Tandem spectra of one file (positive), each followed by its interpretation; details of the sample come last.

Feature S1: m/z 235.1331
69.034  4 (C4H5O+ (C10H14O2 lost))
69.070  6 (C5H9+ (C9H10O3 lost))
105.070  10 (C8H9+ (C6H10O3 lost))
119.086  31 (C9H11+ (C5H8O3 lost))
121.101  6 (C9H13+ (C5H6O3 lost))
133.102  6 (C10H13+ (C4H6O3 lost))
147.080  9 (C10H11O+ (C4H8O2 lost))
147.117  50 (C11H15+ (C3H4O3 lost))
157.101  13 (C12H13+ (C2H6O3 lost))
161.096  7 (C11H13O+ (C3H6O2 lost))
175.112  100 (C12H15O+ (C2H4O2 lost))
177.090  4 (C11H13O2+ (C3H6O lost))
185.096  5 (C13H13O+ (CH6O2 lost))
189.044  13
203.107  52 (C13H15O2+ (CH4O lost))
207.055  5
235.134  19 (C14H19O3+ precursor)
-> Ion formula C14H19O3+; adduct and structure open. (p = 0.99). Retention time: 5.8 min.
Candidates for C14H18O3 [M+H]+, with the chance of each: COC(=O)C1=CC(=O)C2(C)CCC=C(C)C2C1 (6%); COC(=O)C12C=C(C)C(C)(CCC1=O)C21CC1 (5%); COC(=O)C1(C)CC2CC(=O)C34CCCC23C14 (4%); none of these (85%)

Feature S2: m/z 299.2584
55.055  6 (C4H7+)
57.034  9 (C3H5O+)
57.070  40 (C4H9+)
67.055  14 (C5H7+)
69.070  16 (C5H9+)
71.086  34 (C5H11+)
81.070  21 (C6H9+)
83.086  15 (C6H11+)
85.101  13 (C6H13+)
95.086  24 (C7H11+)
97.101  12 (C7H13+)
109.101  12 (C8H13+ (C10H22O3 lost))
111.117  5 (C8H15+ (C10H20O3 lost))
123.117  7 (C9H15+ (C9H20O3 lost))
137.132  5 (C10H17+ (C8H18O3 lost))
141.128  6 (C9H17O+ (C9H18O2 lost))
155.143  4 (C10H19O+ (C8H16O2 lost))
299.258  100 (C18H35O3+ precursor)
-> Ion formula C18H35O3+; adduct and structure open. Likely class: Glycerolipids. (p = 1.00). Retention time: 5.9 min.

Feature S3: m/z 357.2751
57.070  5
71.086  4
83.061  14 (C4H7N2+)
84.045  24 (C4H6NO+)
95.086  5 (C7H11+)
101.071  9 (C4H9N2O+)
129.066  39 (C5H9N2O2+)
130.050  100 (C5H8NO3+)
147.077  33 (C5H11N2O3+)
228.233  9 (C14H30NO+ (C5H7NO3 lost))
-> Neutral formula C19H36N2O4 ([M+H]+); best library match Gln-C14:0, SMILES CCCCCCCCCCCCCC(=O)NC(CCC(N)=O)C(=O)O. Chain, branch and double-bond positions are not determined. Retention time: 6.0 min.

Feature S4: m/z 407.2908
79.055  6 (C6H7+)
81.070  6 (C6H9+)
83.061  15 (C4H7N2+)
84.045  28 (C4H6NO+)
93.070  5 (C7H9+)
95.086  8 (C7H11+)
101.071  9 (C4H9N2O+)
102.055  4 (C4H8NO2+)
105.070  12 (C8H9+)
107.085  4 (C8H11+)
121.102  4 (C9H13+)
129.066  53 (C5H9N2O2+)
130.050  100 (C5H8NO3+)
135.117  7 (C10H15+)
147.077  48 (C5H11N2O3+)
261.221  12 (C18H29O+ (C5H10N2O3 lost))
-> FA 18:3 amide of glutamine, C23H38N2O4, [M+H]+ (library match). Retention time: 6.1 min.

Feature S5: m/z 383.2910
69.070  4
81.070  4 (C6H9+)
83.061  15 (C4H7N2+)
84.045  28 (C4H6NO+)
101.071  9 (C4H9N2O+)
121.101  5 (C9H13+)
129.066  49 (C5H9N2O2+)
130.050  100 (C5H8NO3+)
135.117  4 (C10H15+)
147.077  37 (C5H11N2O3+)
237.222  6 (C16H29O+ (C5H10N2O3 lost))
-> Lipid FA 16:1 amide of glutamine (C21H38N2O4, [M+H]+), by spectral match. Double-bond position and branching are not determined. Retention time: 6.2 min.

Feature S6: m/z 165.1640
55.055  10 (C4H7+ (C8H14 lost))
67.055  44 (C5H7+ (C7H14 lost))
69.070  6 (C5H9+ (C7H12 lost))
81.070  55 (C6H9+ (C6H12 lost))
83.086  6 (C6H11+ (C6H10 lost))
95.086  100 (C7H11+ (C5H10 lost))
109.101  56 (C8H13+ (C4H8 lost))
123.117  13 (C9H15+ (C3H6 lost))
165.164  14 (C12H21+ precursor)
-> Ion formula C12H21+; adduct and structure open. (p = 1.00). Retention time: 6.2 min.

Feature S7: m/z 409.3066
67.055  6 (C5H7+)
81.070  7 (C6H9+)
83.061  15 (C4H7N2+)
84.045  29 (C4H6NO+)
95.086  8 (C7H11+)
101.071  10 (C4H9N2O+)
102.055  5 (C4H8NO2+)
109.101  4 (C8H13+)
129.066  43 (C5H9N2O2+)
130.050  100 (C5H8NO3+)
147.077  34 (C5H11N2O3+)
263.237  6 (C18H31O+ (C5H10N2O3 lost))
-> Likely formula C23H40N2O4 ([M+H]+, ion C23H41N2O4+). (p = 0.93). Retention time: 6.4 min.

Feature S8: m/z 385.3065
57.070  5
71.086  5
83.061  15 (C4H7N2+)
84.045  26 (C4H6NO+)
95.086  6 (C7H11+)
101.071  10 (C4H9N2O+)
129.066  39 (C5H9N2O2+)
130.050  100 (C5H8NO3+)
147.077  29 (C5H11N2O3+)
256.264  8 (C16H34NO+ (C5H7NO3 lost))
-> Putatively Gln-C16:0 (C21H40N2O4, [M+H]+): CCCCCCCCCCCCCCCC(=O)NC(CCC(N)=O)C(=O)O Chain, branch and double-bond positions are not determined. Retention time: 6.6 min.

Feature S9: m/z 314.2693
57.070  8 (C4H9+)
71.086  6 (C5H11+)
86.060  16 (C4H8NO+)
86.097  100 (C5H12N+)
95.085  5 (C7H11+)
104.071  12 (C4H10NO2+)
132.102  63 (C6H14NO2+ (C12H22O lost))
296.259  7 (C18H34NO2+ (H2O lost))
-> Likely formula C18H35NO3 ([M+H]+, ion C18H36NO3+). (p = 0.96). Retention time: 6.7 min.
Candidates for C18H35NO3 [M+H]+, with the chance of each: 2-(dodecanoylamino)-4-methylpentanoic acid, CCCCCCCCCCCC(=O)NC(CC(C)C)C(=O)O (30%); none of these (70%)

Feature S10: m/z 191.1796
67.055  16 (C5H7+ (C9H16 lost))
79.055  13 (C6H7+ (C8H16 lost))
81.070  14 (C6H9+ (C8H14 lost))
93.070  28 (C7H9+ (C7H14 lost))
95.086  14 (C7H11+ (C7H12 lost))
107.086  21 (C8H11+ (C6H12 lost))
109.101  21 (C8H13+ (C6H10 lost))
121.101  100 (C9H13+ (C5H10 lost))
123.117  5 (C9H15+ (C5H8 lost))
135.117  46 (C10H15+ (C4H8 lost))
149.133  9 (C11H17+ (C3H6 lost))
191.180  76 (C14H23+ precursor)
-> Ion formula C14H23+; adduct and structure open. (p = 1.00). Retention time: 6.8 min.

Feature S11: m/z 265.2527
55.055  15 (C4H7+)
57.070  13 (C4H9+)
67.055  19 (C5H7+ (C13H26O lost))
69.070  40 (C5H9+ (C13H24O lost))
81.070  31 (C6H9+ (C12H24O lost))
83.086  35 (C6H11+ (C12H22O lost))
93.070  12 (C7H9+ (C11H24O lost))
95.086  37 (C7H11+ (C11H22O lost))
97.101  26 (C7H13+ (C11H20O lost))
107.086  10 (C8H11+ (C10H22O lost))
109.101  25 (C8H13+ (C10H20O lost))
111.117  16 (C8H15+ (C10H18O lost))
121.101  29 (C9H13+ (C9H20O lost))
123.117  12 (C9H15+ (C9H18O lost))
135.117  23 (C10H15+ (C8H18O lost))
149.133  14 (C11H17+ (C7H16O lost))
247.243  19 (C18H31+ (H2O lost))
265.253  100 (C18H33O+ precursor)
-> Lipid FA 18:1 (C18H34O2, [M+H-H2O]+), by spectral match. Retention time: 6.8 min.

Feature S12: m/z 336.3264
55.055  25 (C4H7+)
57.070  29 (C4H9+)
67.055  39 (C5H7+)
69.070  63 (C5H9+)
71.086  23 (C5H11+)
81.070  88 (C6H9+)
83.086  72 (C6H11+)
95.086  100 (C7H11+)
97.101  61 (C7H13+)
109.101  66 (C8H13+)
111.117  22 (C8H15+)
121.101  32 (C9H13+)
123.117  41 (C9H15+)
133.101  23 (C10H13+)
135.117  29 (C10H15+)
301.289  46 (C22H37+ (H2O + NH3 lost))
319.300  84 (C22H39O+ (NH3 lost))
336.327  63 (C22H42NO+ precursor)
-> Likely formula C22H41NO ([M+H]+, ion C22H42NO+). (p = 0.94). Retention time: 7.3 min.

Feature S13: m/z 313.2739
57.034  18 (C3H5O+)
57.070  63 (C4H9+)
67.055  11 (C5H7+)
69.070  11 (C5H9+)
71.086  50 (C5H11+)
81.070  21 (C6H9+)
83.086  14 (C6H11+)
85.101  31 (C6H13+)
89.060  6
95.086  26 (C7H11+)
97.101  9 (C7H13+)
109.102  14 (C8H13+)
123.116  5 (C9H15+ (C10H22O3 lost))
130.065  3
239.237  4 (C16H31O+ (C3H6O2 lost))
257.248  6 (C16H33O2+ (C3H4O lost))
266.911  5
313.274  100 (C19H37O3+ precursor)
-> Ion formula C19H37O3+; adduct and structure open. (p = 1.00). Retention time: 7.6 min.

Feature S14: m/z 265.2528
55.055  17 (C4H7+)
57.070  18 (C4H9+)
67.055  24 (C5H7+ (C13H26O lost))
69.070  55 (C5H9+ (C13H24O lost))
81.070  45 (C6H9+ (C12H24O lost))
83.086  45 (C6H11+ (C12H22O lost))
93.070  17 (C7H9+ (C11H24O lost))
95.086  53 (C7H11+ (C11H22O lost))
97.101  41 (C7H13+ (C11H20O lost))
107.086  16 (C8H11+ (C10H22O lost))
109.101  32 (C8H13+ (C10H20O lost))
111.117  20 (C8H15+ (C10H18O lost))
121.101  35 (C9H13+ (C9H20O lost))
123.117  15 (C9H15+ (C9H18O lost))
135.117  34 (C10H15+ (C8H18O lost))
149.133  22 (C11H17+ (C7H16O lost))
247.242  47 (C18H31+ (H2O lost))
265.253  100 (C18H33O+ precursor)
-> FA 18:1, C18H34O2, [M+H-H2O]+ (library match). The chain is known only by its carbons and double bonds. Retention time: 8.2 min.

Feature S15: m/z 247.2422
67.055  15 (C5H7+ (C13H24 lost))
69.070  9 (C5H9+ (C13H22 lost))
79.055  9 (C6H7+ (C12H24 lost))
81.070  24 (C6H9+ (C12H22 lost))
83.086  8 (C6H11+ (C12H20 lost))
93.070  23 (C7H9+ (C11H22 lost))
95.086  33 (C7H11+ (C11H20 lost))
107.086  23 (C8H11+ (C10H20 lost))
109.101  20 (C8H13+ (C10H18 lost))
121.101  41 (C9H13+ (C9H18 lost))
123.117  8 (C9H15+ (C9H16 lost))
124.087  15
135.117  44 (C10H15+ (C8H16 lost))
149.133  30 (C11H17+ (C7H14 lost))
163.148  20 (C12H19+ (C6H12 lost))
177.164  18 (C13H21+ (C5H10 lost))
191.180  10 (C14H23+ (C4H8 lost))
247.242  100 (C18H31+ precursor)
-> Ion formula C18H31+; adduct and structure open. (p = 1.00). Retention time: 8.3 min.

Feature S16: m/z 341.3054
55.055  5 (C4H7+)
57.034  12 (C3H5O+)
57.070  51 (C4H9+)
67.055  7 (C5H7+)
69.070  8 (C5H9+)
71.086  43 (C5H11+)
81.070  14 (C6H9+)
83.086  11 (C6H11+)
85.101  27 (C6H13+)
89.060  2
95.086  21 (C7H11+)
97.101  12 (C7H13+)
109.101  12 (C8H13+)
111.117  6 (C8H15+)
123.117  4 (C9H15+)
137.133  2 (C10H17+)
285.279  5 (C18H37O2+ (C3H4O lost))
341.306  100 (C21H41O3+ precursor)
-> Ion formula C21H41O3+; adduct and structure open. Likely class: Glycerolipids. (p = 1.00). Retention time: 8.4 min.

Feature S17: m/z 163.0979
54.034  41 (C3H4N+ (C5H7N3 lost))
81.045  31 (C4H5N2+ (C4H6N2 lost))
95.060  6 (C5H7N2+ (C3H4N2 lost))
97.076  6 (C5H9N2+ (C3H2N2 lost))
98.071  4 (C4H8N3+ (C4H3N lost))
105.033  5
107.085  3
121.076  5 (C7H9N2+ (CH2N2 lost))
122.071  72 (C6H8N3+ (C2H3N lost))
123.079  9 (C6H9N3+•)
136.087  25 (C7H10N3+ (HCN lost))
140.082  16
146.071  4 (C8H8N3+ (NH3 lost))
163.098  100 (C8H11N4+ precursor)
-> Ion formula C8H11N4+; adduct and structure open. (p = 1.00). Retention time: 9.0 min.

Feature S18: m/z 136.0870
54.034  6 (C3H4N+ (C4H6N2 lost))
56.050  2 (C3H6N+ (C4H4N2 lost))
68.050  13 (C4H6N+ (C3H4N2 lost))
83.061  1 (C4H7N2+ (C3H3N lost))
91.054  1
93.045  2 (C5H5N2+ (C2H5N lost))
95.061  25 (C5H7N2+ (C2H3N lost))
96.068  20
109.076  33 (C6H9N2+ (HCN lost))
118.065  2
119.061  3 (C7H7N2+ (NH3 lost))
136.087  100 (C7H10N3+ precursor)
-> Ion formula C7H10N3+; adduct and structure open. (p = 1.00). Retention time: 9.1 min.

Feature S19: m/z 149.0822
65.039  4 (C5H5+ (C2H4N4 lost))
67.030  24 (C3H3N2+ (C4H6N2 lost))
80.050  2 (C5H6N+ (C2H3N3 lost))
81.045  6 (C4H5N2+ (C3H4N2 lost))
93.034  3
95.060  2 (C5H7N2+ (C2H2N2 lost))
106.040  2 (C5H4N3+ (C2H5N lost))
107.061  8 (C6H7N2+ (CH2N2 lost))
108.056  17 (C5H6N3+ (C2H3N lost))
108.068  16 (C6H8N2+•)
109.076  3 (C6H9N2+ (CN2 lost))
111.044  2
121.029  25
121.101  2
122.071  25 (C6H8N3+ (HCN lost))
132.056  3 (C7H6N3+ (NH3 lost))
140.082  9
149.082  100 (C7H9N4+ precursor)
-> Ion formula C7H9N4+; adduct and structure open. (p = 1.00). Retention time: 9.2 min.

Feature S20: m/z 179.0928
68.050  4 (C4H6N+ (C4H5N3O lost))
95.061  20 (C5H7N2+ (C3H4N2O lost))
120.056  4 (C6H6N3+ (C2H5NO lost))
128.951  4
137.082  100 (C6H9N4+ (C2H2O lost))
146.962  6
155.975  7
179.093  21 (C8H11N4O+ precursor)
-> Ion formula C8H11N4O+; adduct and structure open. (p = 0.99). Retention time: 9.2 min.

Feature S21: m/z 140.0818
57.045  7 (C2H5N2+ (C4H5NO lost))
57.935  7
58.029  10 (C2H4NO+ (C4H6N2 lost))
74.097  6
98.071  100 (C4H8N3+ (C2H2O lost))
99.055  16 (C4H7N2O+ (C2H3N lost))
116.972  44
122.071  60 (C6H8N3+ (H2O lost))
140.082  66 (C6H10N3O+ precursor)
-> Likely formula C6H9N3O ([M+H]+, ion C6H10N3O+). Likely class: Organonitrogen compounds. (p = 0.98). Retention time: 9.3 min.
Candidates, with the chance of each: N-(1-methylpyrazol-4-yl)acetamide, CC(=O)Nc1cnn(C)c1 as [M+H]+ (6%); N-(3-methyl-1H-imidazol-3-ium-5-yl)acetamide, CC(=O)Nc1c[n+](C)c[nH]1 as [M+H]+ (4%); none of these (90%)

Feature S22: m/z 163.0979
54.034  45 (C3H4N+ (C5H7N3 lost))
81.045  39 (C4H5N2+ (C4H6N2 lost))
95.060  10 (C5H7N2+ (C3H4N2 lost))
97.076  10 (C5H9N2+ (C3H2N2 lost))
98.072  5 (C4H8N3+ (C4H3N lost))
121.076  5 (C7H9N2+ (CH2N2 lost))
122.071  80 (C6H8N3+ (C2H3N lost))
123.079  6
136.087  33 (C7H10N3+ (HCN lost))
140.082  15
163.098  100 (C8H11N4+ precursor)
-> Ion formula C8H11N4+; adduct and structure open. (p = 1.00). Retention time: 9.3 min.

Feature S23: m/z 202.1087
93.045  5 (C5H5N2+ (C5H7N3 lost))
120.056  15 (C6H6N3+ (C4H6N2 lost))
121.064  5
134.071  5 (C7H8N3+ (C3H4N2 lost))
161.082  100 (C8H9N4+ (C2H3N lost))
175.099  4 (C9H11N4+ (HCN lost))
179.093  19
202.109  32 (C10H12N5+ precursor)
-> Ion formula C10H12N5+; adduct and structure open. (p = 1.00). Retention time: 9.4 min.

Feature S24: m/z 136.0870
54.034  5 (C3H4N+ (C4H6N2 lost))
68.050  8 (C4H6N+ (C3H4N2 lost))
93.045  2 (C5H5N2+ (C2H5N lost))
95.061  19 (C5H7N2+ (C2H3N lost))
96.068  23
109.076  34 (C6H9N2+ (HCN lost))
119.061  2 (C7H7N2+ (NH3 lost))
136.087  100 (C7H10N3+ precursor)
-> Ion formula C7H10N3+; adduct and structure open. (p = 1.00). Retention time: 9.4 min.

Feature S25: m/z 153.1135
68.050  6 (C4H6N+ (C3H7N3 lost))
70.066  13 (C4H8N+ (C3H5N3 lost))
71.061  4 (C3H7N2+ (C4H6N2 lost))
72.081  2 (C4H10N+ (C3H3N3 lost))
83.061  4 (C4H7N2+ (C3H6N2 lost))
84.056  3 (C3H6N3+ (C4H7N lost))
85.076  14 (C4H9N2+ (C3H4N2 lost))
93.070  2
95.061  13 (C5H7N2+ (C2H6N2 lost))
109.076  5 (C6H9N2+ (CH4N2 lost))
110.071  22 (C5H8N3+ (C2H5N lost))
111.080  32
111.092  14 (C6H11N2+ (CH2N2 lost))
112.087  47 (C5H10N3+ (C2H3N lost))
124.087  4 (C6H10N3+ (CH3N lost))
126.103  5 (C6H12N3+ (HCN lost))
136.087  22 (C7H10N3+ (NH3 lost))
153.114  100 (C7H13N4+ precursor)
-> Ion formula C7H13N4+; adduct and structure open. (p = 1.00). Retention time: 9.5 min.

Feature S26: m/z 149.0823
67.029  75 (C3H3N2+ (C4H6N2 lost))
81.045  9 (C4H5N2+ (C3H4N2 lost))
95.060  3 (C5H7N2+ (C2H2N2 lost))
107.060  12 (C6H7N2+ (CH2N2 lost))
108.056  20 (C5H6N3+ (C2H3N lost))
108.068  38 (C6H8N2+•)
109.076  5 (C6H9N2+ (CN2 lost))
121.029  11
122.071  33 (C6H8N3+ (HCN lost))
132.056  3 (C7H6N3+ (NH3 lost))
140.082  12
149.082  100 (C7H9N4+ precursor)
-> Ion formula C7H9N4+; adduct and structure open. (p = 1.00). Retention time: 9.5 min.

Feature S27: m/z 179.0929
68.050  5 (C4H6N+ (C4H5N3O lost))
95.061  25 (C5H7N2+ (C3H4N2O lost))
120.056  4 (C6H6N3+ (C2H5NO lost))
137.082  100 (C6H9N4+ (C2H2O lost))
179.093  19 (C8H11N4O+ precursor)
-> Ion formula C8H11N4O+; adduct and structure open. (p = 1.00). Retention time: 9.6 min.

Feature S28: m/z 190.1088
67.030  22 (C3H3N2+ (C6H9N3 lost))
80.050  31 (C5H6N+ (C4H6N4 lost))
81.045  8 (C4H5N2+ (C5H7N3 lost))
107.060  8 (C6H7N2+ (C3H5N3 lost))
108.056  24 (C5H6N3+ (C4H6N2 lost))
110.071  13 (C5H8N3+ (C4H4N2 lost))
111.079  9
122.072  18 (C6H8N3+ (C3H4N2 lost))
123.066  6 (C5H7N4+ (C4H5N lost))
124.087  15 (C6H10N3+ (C3H2N2 lost))
148.074  8
148.086  20 (C8H10N3+ (CH2N2 lost))
149.024  90
149.082  100 (C7H9N4+ (C2H3N lost))
150.090  22 (C7H10N4+•)
163.098  23 (C8H11N4+ (HCN lost))
173.083  15 (C9H9N4+ (NH3 lost))
190.108  100 (C9H12N5+ precursor)
-> Ion formula C9H12N5+; adduct and structure open. (p = 0.93). Retention time: 9.6 min.

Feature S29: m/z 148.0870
66.034  13 (C4H4N+ (C4H6N2 lost))
80.050  3 (C5H6N+ (C3H4N2 lost))
107.061  44 (C6H7N2+ (C2H3N lost))
108.068  2
121.076  6 (C7H9N2+ (HCN lost))
125.071  4
148.087  100 (C8H10N3+ precursor)
-> Ion formula C8H10N3+; adduct and structure open. (p = 1.00). Retention time: 9.6 min.

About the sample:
Organism listed for the study: Bacteria
MS platform: Q Exactive
Preparation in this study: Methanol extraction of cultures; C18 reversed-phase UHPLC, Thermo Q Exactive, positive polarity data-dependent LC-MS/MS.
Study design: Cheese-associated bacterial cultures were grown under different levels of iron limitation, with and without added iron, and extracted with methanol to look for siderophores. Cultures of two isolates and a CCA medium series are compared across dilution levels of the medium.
Strain: JB182
Treatment: iron added
Dataset: Cheese culture extracts 20190516
